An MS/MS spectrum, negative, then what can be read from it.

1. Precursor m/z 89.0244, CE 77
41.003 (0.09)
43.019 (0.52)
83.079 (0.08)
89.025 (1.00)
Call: Composition C3H5O3-; not identified further. Estimated probability 1.00. Elutes at 1003 s.
Peak assignments: 41.003 = C2HO- (loss of CH4O2) | 43.019 = C2H3O- (loss of CH2O2) | 89.025 = precursor

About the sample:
Instrument: Thermo Orbitrap Exploris 240
Run type: pooled QC
Sample: material: Bacterial cells
Dataset: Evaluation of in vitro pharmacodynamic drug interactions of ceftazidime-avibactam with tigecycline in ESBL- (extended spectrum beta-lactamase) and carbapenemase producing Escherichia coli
